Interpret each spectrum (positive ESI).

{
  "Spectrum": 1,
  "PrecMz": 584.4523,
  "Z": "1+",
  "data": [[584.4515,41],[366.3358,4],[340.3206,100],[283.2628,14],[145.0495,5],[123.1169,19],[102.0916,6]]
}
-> Ion C33H62NO7+, likely [M+H]+ of C33H61NO7; structure open. Likely class: Fatty Acyls. It comes off at 455 s.
Assigned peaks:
  m/z 102.0916 C5H12NO+
  m/z 123.1169 C9H15+
  m/z 145.0495 C6H9O4+
  m/z 283.2628 C18H35O2+
  m/z 340.3206 C21H42NO2+
  m/z 366.3358 C23H44NO2+
  m/z 584.4515 C33H62NO7+ precursor
Chance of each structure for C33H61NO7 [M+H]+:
  CCCCCCCCCCCCCCCC(=O)OCCN1C(C)(C)CC(OC(=O)CCC(=O)OCCO)CC1(C)C (in silico), p=19%
  other, p=81%

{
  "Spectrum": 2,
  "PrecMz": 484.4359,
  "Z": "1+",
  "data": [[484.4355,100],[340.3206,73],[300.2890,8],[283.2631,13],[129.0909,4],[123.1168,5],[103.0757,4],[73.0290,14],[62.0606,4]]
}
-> Ion formula C29H58NO4+; adduct and structure open. Likely class: Fatty Acyls. It comes off at 451 s.
Assigned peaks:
  m/z 62.0606 C2H8NO+
  m/z 73.0290 C3H5O2+
  m/z 103.0757 C5H11O2+
  m/z 123.1168 C9H15+
  m/z 129.0909 C7H13O2+
  m/z 283.2631 C18H35O2+
  m/z 300.2890 C18H38NO2+
  m/z 340.3206 C21H42NO2+
  m/z 484.4355 C29H58NO4+ precursor

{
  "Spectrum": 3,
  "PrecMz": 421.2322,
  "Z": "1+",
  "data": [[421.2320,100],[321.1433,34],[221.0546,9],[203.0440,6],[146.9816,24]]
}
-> Ion C18H39NaO7P+, likely [M+Na]+ of C18H39O7P; structure open. Likely class: Organic phosphoric acids and derivatives. It comes off at 492 s.
Assigned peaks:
  m/z 146.9816 C2H5NaO4P+
  m/z 203.0440 C6H13NaO4P+
  m/z 221.0546 C6H15NaO5P+
  m/z 321.1433 C12H27NaO6P+
  m/z 421.2320 C18H39NaO7P+ precursor
Chance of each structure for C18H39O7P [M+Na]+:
  Tri(butoxyethyl)phosphate, CCCCOCCOP(=O)(OCCOCCCC)OCCOCCCC, p=17%
  other, p=83%

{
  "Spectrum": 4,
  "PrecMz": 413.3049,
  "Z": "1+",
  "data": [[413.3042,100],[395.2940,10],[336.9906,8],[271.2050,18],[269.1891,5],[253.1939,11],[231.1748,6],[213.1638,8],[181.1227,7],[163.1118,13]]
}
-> Ion formula C27H41O3+; adduct and structure open. Likely class: Steroids and steroid derivatives. It comes off at 356 s.
Assigned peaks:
  m/z 163.1118 C11H15O+
  m/z 181.1227 C11H17O2+
  m/z 213.1638 C16H21+
  m/z 231.1748 C16H23O+
  m/z 269.1891 C19H25O+
  m/z 271.2050 C19H27O+
  m/z 395.2940 C27H39O2+
  m/z 413.3042 C27H41O3+ precursor
Chance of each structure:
  CC1COC23OC4CC5C6CCC7CC(=O)CCC7(C)C6CCC5(C)C4C2(C)C3C1 as [M+H]+, p=30%
  Episceptrumgenin, C=C1CCC2(OC1)OC1CC3C4CC=C5CC(O)CCC5(C)C4CCC3(C)C1C2C as [M+H]+, p=20%
  C=C1CCC2(OC1)OC1CC3C4CC=C5CCCC(O)C5(C)C4CCC3(C)C1C2C as [M+H]+, p=16%
  C=C1CCC2(OC1)OC1CC3C4CC(=O)C5CCCCC5(C)C4CCC3(C)C1C2C as [M+H]+, p=10%
  1beta-Hydroxycrabbogenin, C=C1CCC2(OC1)OC1CC3C4CCC5CC(O)CC(O)C5(C)C4CCC3(C)C1C2C as [M+H-H2O]+, p=8%
  other, p=16%

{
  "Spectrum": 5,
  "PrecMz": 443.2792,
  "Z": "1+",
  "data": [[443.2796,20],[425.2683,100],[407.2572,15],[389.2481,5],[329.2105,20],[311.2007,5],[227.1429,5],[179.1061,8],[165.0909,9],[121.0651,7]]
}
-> Ion formula C27H39O5+; adduct and structure open. It comes off at 338 s.
Assigned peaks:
  m/z 121.0651 C8H9O+
  m/z 165.0909 C10H13O2+
  m/z 179.1061 C11H15O2+
  m/z 227.1429 C16H19O+
  m/z 311.2007 C21H27O2+
  m/z 329.2105 C21H29O3+
  m/z 389.2481 C27H33O2+
  m/z 407.2572 C27H35O3+
  m/z 425.2683 C27H37O4+
  m/z 443.2796 C27H39O5+ precursor

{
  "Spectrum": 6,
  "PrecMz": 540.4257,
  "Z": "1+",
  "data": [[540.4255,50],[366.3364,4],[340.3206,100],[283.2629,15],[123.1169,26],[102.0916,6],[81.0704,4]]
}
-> Ion formula C31H58NO6+; adduct and structure open. Likely class: Fatty Acyls. It comes off at 454 s.
Assigned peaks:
  m/z 81.0704 C6H9+
  m/z 102.0916 C5H12NO+
  m/z 123.1169 C9H15+
  m/z 283.2629 C18H35O2+
  m/z 340.3206 C21H42NO2+
  m/z 366.3364 C23H44NO2+
  m/z 540.4255 C31H58NO6+ precursor

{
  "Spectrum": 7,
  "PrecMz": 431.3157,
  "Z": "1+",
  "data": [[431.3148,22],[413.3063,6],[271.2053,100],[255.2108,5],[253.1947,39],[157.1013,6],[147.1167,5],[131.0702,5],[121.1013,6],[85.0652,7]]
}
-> Ion formula C27H43O4+; adduct and structure open. Likely class: Steroids and steroid derivatives. It comes off at 369 s.
Assigned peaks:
  m/z 85.0652 C5H9O+
  m/z 121.1013 C9H13+
  m/z 131.0702 C6H11O3+
  m/z 147.1167 C11H15+
  m/z 157.1013 C12H13+
  m/z 253.1947 C19H25+
  m/z 255.2108 C19H27+
  m/z 271.2053 C19H27O+
  m/z 413.3063 C27H41O3+
  m/z 431.3148 C27H43O4+ precursor

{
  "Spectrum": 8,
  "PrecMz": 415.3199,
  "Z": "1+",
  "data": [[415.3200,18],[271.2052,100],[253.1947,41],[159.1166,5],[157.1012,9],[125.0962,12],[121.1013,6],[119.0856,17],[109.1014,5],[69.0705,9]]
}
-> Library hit: diosgenin; C27H42O3; [M+H]+; CC1CCC2(OC1)OC1CC3C4CC=C5CC(O)CCC5(C)C4CCC3(C)C1C2C. (Prenol lipids). It comes off at 453 s.
Assigned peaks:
  m/z 109.1014 C8H13+
  m/z 119.0856 C9H11+
  m/z 121.1013 C9H13+
  m/z 125.0962 C8H13O+
  m/z 157.1012 C12H13+
  m/z 159.1166 C12H15+
  m/z 253.1947 C19H25+
  m/z 271.2052 C19H27O+
  m/z 415.3200 C27H43O3+ precursor

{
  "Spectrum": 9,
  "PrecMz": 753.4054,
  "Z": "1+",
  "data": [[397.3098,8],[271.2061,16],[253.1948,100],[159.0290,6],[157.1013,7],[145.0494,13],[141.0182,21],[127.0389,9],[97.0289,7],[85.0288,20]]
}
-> Ion formula C39H61O14+; adduct and structure open. Likely class: Steroids and steroid derivatives. It comes off at 426 s.
Assigned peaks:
  m/z 85.0288 C4H5O2+
  m/z 97.0289 C5H5O2+
  m/z 127.0389 C6H7O3+
  m/z 141.0182 C6H5O4+
  m/z 145.0494 C6H9O4+
  m/z 157.1013 C12H13+
  m/z 159.0290 C6H7O5+
  m/z 253.1948 C19H25+
  m/z 271.2061 C19H27O+
  m/z 397.3098 C27H41O2+

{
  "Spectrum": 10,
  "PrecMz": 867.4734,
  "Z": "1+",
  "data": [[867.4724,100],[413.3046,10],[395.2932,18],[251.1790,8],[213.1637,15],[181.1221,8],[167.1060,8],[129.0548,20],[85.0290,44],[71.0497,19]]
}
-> Ion formula C45H71O16+; adduct and structure open. Likely class: Steroids and steroid derivatives. It comes off at 344 s.
Assigned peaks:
  m/z 71.0497 C4H7O+
  m/z 85.0290 C4H5O2+
  m/z 129.0548 C6H9O3+
  m/z 167.1060 C10H15O2+
  m/z 181.1221 C11H17O2+
  m/z 213.1637 C16H21+
  m/z 251.1790 C19H23+
  m/z 395.2932 C27H39O2+
  m/z 413.3046 C27H41O3+
  m/z 867.4724 C45H71O16+ precursor

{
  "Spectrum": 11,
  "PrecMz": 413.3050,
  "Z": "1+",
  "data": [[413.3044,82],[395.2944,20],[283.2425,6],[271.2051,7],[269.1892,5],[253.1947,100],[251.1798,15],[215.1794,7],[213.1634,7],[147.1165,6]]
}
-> Ion formula C27H41O3+; adduct and structure open. Possibly formed in the source. It comes off at 432 s.
Assigned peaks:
  m/z 147.1165 C11H15+
  m/z 213.1634 C16H21+
  m/z 215.1794 C16H23+
  m/z 251.1798 C19H23+
  m/z 253.1947 C19H25+
  m/z 269.1892 C19H25O+
  m/z 271.2051 C19H27O+
  m/z 283.2425 C21H31+
  m/z 395.2944 C27H39O2+
  m/z 413.3044 C27H41O3+ precursor

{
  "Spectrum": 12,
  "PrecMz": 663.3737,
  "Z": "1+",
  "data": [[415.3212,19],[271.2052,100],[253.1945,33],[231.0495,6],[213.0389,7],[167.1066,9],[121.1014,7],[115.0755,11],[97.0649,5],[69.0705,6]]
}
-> Ion C36H55O11+, likely [M+H]+ of C36H54O11; structure open. It comes off at 388 s.
Assigned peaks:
  m/z 69.0705 C5H9+
  m/z 97.0649 C6H9O+
  m/z 115.0755 C6H11O2+
  m/z 121.1014 C9H13+
  m/z 167.1066 C10H15O2+
  m/z 213.0389 C9H9O6+
  m/z 231.0495 C9H11O7+
  m/z 253.1945 C19H25+
  m/z 271.2052 C19H27O+
  m/z 415.3212 C27H43O3+
Chance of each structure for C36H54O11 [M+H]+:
  CC1CCC2(OC1)OC1CC3C4CC=C5CC(OC6OC(COC(=O)CC(=O)O)C(O)C(O)C6O)CCC5(C)C4CCC3(C)C1C2C (in silico), p=16%
  other, p=84%

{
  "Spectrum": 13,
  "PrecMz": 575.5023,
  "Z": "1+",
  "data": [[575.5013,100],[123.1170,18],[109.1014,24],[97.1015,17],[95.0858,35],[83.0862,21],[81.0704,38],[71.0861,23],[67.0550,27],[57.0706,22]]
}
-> Ion C37H67O4+, likely [M+H-H2O]+ of C37H68O5; structure open. Likely class: Glycerolipids. It comes off at 449 s.
Assigned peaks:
  m/z 57.0706 C4H9+
  m/z 67.0550 C5H7+
  m/z 71.0861 C5H11+
  m/z 81.0704 C6H9+
  m/z 83.0862 C6H11+
  m/z 95.0858 C7H11+
  m/z 97.1015 C7H13+
  m/z 109.1014 C8H13+
  m/z 123.1170 C9H15+
  m/z 575.5013 C37H67O4+ precursor

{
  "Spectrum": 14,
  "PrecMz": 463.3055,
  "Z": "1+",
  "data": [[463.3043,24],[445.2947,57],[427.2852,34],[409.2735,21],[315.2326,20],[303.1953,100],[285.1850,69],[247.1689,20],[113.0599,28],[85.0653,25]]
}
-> Ion formula C27H43O6+; adduct and structure open. Likely class: Steroids and steroid derivatives. It comes off at 348 s.
Assigned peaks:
  m/z 85.0653 C5H9O+
  m/z 113.0599 C6H9O2+
  m/z 247.1689 C16H23O2+
  m/z 285.1850 C19H25O2+
  m/z 303.1953 C19H27O3+
  m/z 315.2326 C21H31O2+
  m/z 409.2735 C27H37O3+
  m/z 427.2852 C27H39O4+
  m/z 445.2947 C27H41O5+
  m/z 463.3043 C27H43O6+ precursor

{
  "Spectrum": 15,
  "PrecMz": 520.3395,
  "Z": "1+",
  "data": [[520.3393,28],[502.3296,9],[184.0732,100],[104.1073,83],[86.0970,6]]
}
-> [M+H]+ of LPC 18:2, C26H50NO7P (rule-based lipid annotation). It comes off at 483 s.
Assigned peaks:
  m/z 86.0970 C5H12N+
  m/z 104.1073 C5H14NO+
  m/z 184.0732 C5H15NO4P+
  m/z 502.3296 C26H49NO6P+
  m/z 520.3393 C26H51NO7P+ precursor

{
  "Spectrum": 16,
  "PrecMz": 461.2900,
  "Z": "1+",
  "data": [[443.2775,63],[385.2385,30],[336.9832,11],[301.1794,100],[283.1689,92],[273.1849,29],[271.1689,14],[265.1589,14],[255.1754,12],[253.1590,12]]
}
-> Ion formula C27H41O6+; adduct and structure open. It comes off at 390 s.
Assigned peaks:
  m/z 253.1590 C18H21O+
  m/z 255.1754 C18H23O+
  m/z 271.1689 C18H23O2+
  m/z 273.1849 C18H25O2+
  m/z 283.1689 C19H23O2+
  m/z 301.1794 C19H25O3+
  m/z 385.2385 C24H33O4+
  m/z 443.2775 C27H39O5+

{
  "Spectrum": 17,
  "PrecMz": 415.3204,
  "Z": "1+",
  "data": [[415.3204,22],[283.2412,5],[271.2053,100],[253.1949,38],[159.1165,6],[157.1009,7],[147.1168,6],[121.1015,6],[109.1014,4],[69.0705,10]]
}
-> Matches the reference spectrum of diosgenin. Formula C27H42O3, ion [M+H]+, structure CC1CCC2(OC1)OC1CC3C4CC=C5CC(O)CCC5(C)C4CCC3(C)C1C2C. Compound class: Prenol lipids. It comes off at 393 s.
Assigned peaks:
  m/z 109.1014 C8H13+
  m/z 121.1015 C9H13+
  m/z 147.1168 C11H15+
  m/z 157.1009 C12H13+
  m/z 159.1165 C12H15+
  m/z 253.1949 C19H25+
  m/z 271.2053 C19H27O+
  m/z 283.2412 C21H31+
  m/z 415.3204 C27H43O3+ precursor

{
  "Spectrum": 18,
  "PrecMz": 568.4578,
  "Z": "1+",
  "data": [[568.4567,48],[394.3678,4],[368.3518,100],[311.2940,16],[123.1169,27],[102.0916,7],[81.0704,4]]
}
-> Ion formula C33H62NO6+; adduct and structure open. Likely class: Fatty Acyls. It comes off at 464 s.
Assigned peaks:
  m/z 81.0704 C6H9+
  m/z 102.0916 C5H12NO+
  m/z 123.1169 C9H15+
  m/z 311.2940 C20H39O2+
  m/z 368.3518 C23H46NO2+
  m/z 394.3678 C25H48NO2+
  m/z 568.4567 C33H62NO6+ precursor

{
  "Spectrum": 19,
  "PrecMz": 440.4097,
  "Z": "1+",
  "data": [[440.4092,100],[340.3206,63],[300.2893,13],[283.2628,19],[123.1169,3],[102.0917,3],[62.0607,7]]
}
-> Ion C27H54NO3+, likely [M+H]+ of C27H53NO3; structure open. Likely class: Fatty Acyls. It comes off at 451 s.
Assigned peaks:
  m/z 62.0607 C2H8NO+
  m/z 102.0917 C5H12NO+
  m/z 123.1169 C9H15+
  m/z 283.2628 C18H35O2+
  m/z 300.2893 C18H38NO2+
  m/z 340.3206 C21H42NO2+
  m/z 440.4092 C27H54NO3+ precursor
Chance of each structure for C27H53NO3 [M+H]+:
  CCCCCCCCCCCCCCCC(=O)OCCN1C(C)(C)CC(O)CC1(C)C (in silico), p=20%
  other, p=80%

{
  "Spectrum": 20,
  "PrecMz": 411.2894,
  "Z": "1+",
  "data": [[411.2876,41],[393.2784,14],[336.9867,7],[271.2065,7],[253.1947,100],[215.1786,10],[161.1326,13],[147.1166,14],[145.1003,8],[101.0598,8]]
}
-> Ion formula C27H39O3+; adduct and structure open. It comes off at 389 s.
Assigned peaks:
  m/z 101.0598 C5H9O2+
  m/z 147.1166 C11H15+
  m/z 161.1326 C12H17+
  m/z 215.1786 C16H23+
  m/z 253.1947 C19H25+
  m/z 271.2065 C19H27O+
  m/z 393.2784 C27H37O2+
  m/z 411.2876 C27H39O3+ precursor

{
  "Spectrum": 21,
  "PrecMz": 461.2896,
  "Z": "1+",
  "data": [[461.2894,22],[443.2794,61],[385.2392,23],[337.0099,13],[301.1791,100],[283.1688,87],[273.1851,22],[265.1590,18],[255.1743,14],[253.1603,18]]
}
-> Ion formula C27H41O6+; adduct and structure open. It comes off at 352 s.
Assigned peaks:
  m/z 253.1603 C18H21O+
  m/z 255.1743 C18H23O+
  m/z 273.1851 C18H25O2+
  m/z 283.1688 C19H23O2+
  m/z 301.1791 C19H25O3+
  m/z 385.2392 C24H33O4+
  m/z 443.2794 C27H39O5+
  m/z 461.2894 C27H41O6+ precursor

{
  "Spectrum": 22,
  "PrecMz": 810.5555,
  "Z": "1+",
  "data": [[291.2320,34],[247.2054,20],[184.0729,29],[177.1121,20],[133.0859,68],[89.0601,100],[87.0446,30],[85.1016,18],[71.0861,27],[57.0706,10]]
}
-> Ion C41H80NO14+, likely [M+NH4]+ of C41H76O14; structure open. Likely class: Phenol ethers. It comes off at 504 s.
Assigned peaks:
  m/z 57.0706 C4H9+
  m/z 71.0861 C5H11+
  m/z 85.1016 C6H13+
  m/z 87.0446 C4H7O2+
  m/z 89.0601 C4H9O2+
  m/z 133.0859 C6H13O3+
  m/z 177.1121 C8H17O4+
  m/z 184.0729 C9H12O4+•
  m/z 247.2054 C17H27O+
  m/z 291.2320 C19H31O2+
Chance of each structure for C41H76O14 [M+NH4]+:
  CCCCCCCCCc1ccc(OCCOCCOCCOCCOCCOCCOCCOCCOCCOCCOCCOCCOCCO)cc1, p=46%
  CCCCCCC(C)(C)c1ccc(OCCOCCOCCOCCOCCOCCOCCOCCOCCOCCOCCOCCOCCO)cc1, p=7%
  CCC(C)CCC(CC)c1ccc(OCCOCCOCCOCCOCCOCCOCCOCCOCCOCCOCCOCCOCCO)cc1, p=5%
  CCCCCC(C)(CC)c1ccc(OCCOCCOCCOCCOCCOCCOCCOCCOCCOCCOCCOCCOCCO)cc1, p=4%
  other, p=38%

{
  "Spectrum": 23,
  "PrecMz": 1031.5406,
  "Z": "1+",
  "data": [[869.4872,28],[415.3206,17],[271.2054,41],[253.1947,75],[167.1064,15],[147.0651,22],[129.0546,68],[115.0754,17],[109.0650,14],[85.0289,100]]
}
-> Ion formula C51H83O21+; adduct and structure open. Likely class: Steroids and steroid derivatives. It comes off at 304 s.
Assigned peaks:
  m/z 85.0289 C4H5O2+
  m/z 109.0650 C7H9O+
  m/z 115.0754 C6H11O2+
  m/z 129.0546 C6H9O3+
  m/z 147.0651 C6H11O4+
  m/z 167.1064 C10H15O2+
  m/z 253.1947 C19H25+
  m/z 271.2054 C19H27O+
  m/z 415.3206 C27H43O3+
  m/z 869.4872 C45H73O16+
Chance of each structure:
  Protodioscin, CC(CCC1(O)OC2CC3C4CC=C5CC(OC6OC(CO)C(OC7OC(C)C(O)C(O)C7O)C(O)C6OC6OC(C)C(O)C(O)C6O)CCC5(C)C4CCC3(C)C2C1C)COC1OC(CO)C(O)C(O)C1O as [M+H-H2O]+, p=29%
  Pseudoprotodioscin, CC1=C(CCC(C)COC2OC(CO)C(O)C(O)C2O)OC2CC3C4CC=C5CC(OC6OC(CO)C(OC7OC(C)C(O)C(O)C7O)C(O)C6OC6OC(C)C(O)C(O)C6O)CCC5(C)C4CCC3(C)C12 as [M+H]+, p=6%
  CC(CCC1(O)OC2CC3C4CC=C5CC(OC6OC(CO)C(O)C(OC7OC(C)C(O)C(O)C7O)C6OC6OC(C)C(O)C(O)C6O)CCC5(C)C4CCC3(C)C2C1C)COC1OC(CO)C(O)C(O)C1O as [M+H-H2O]+, p=4%
  other, p=61%

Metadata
Organism or sample type: Campyloneurum phyllitidis
Mass spectrometer: Orbitrap Fusion
Study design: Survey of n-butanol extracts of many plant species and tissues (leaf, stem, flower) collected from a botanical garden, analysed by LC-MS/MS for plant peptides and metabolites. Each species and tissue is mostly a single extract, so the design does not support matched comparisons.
Setting: botanical garden, adult live plants
Material: stem
Title: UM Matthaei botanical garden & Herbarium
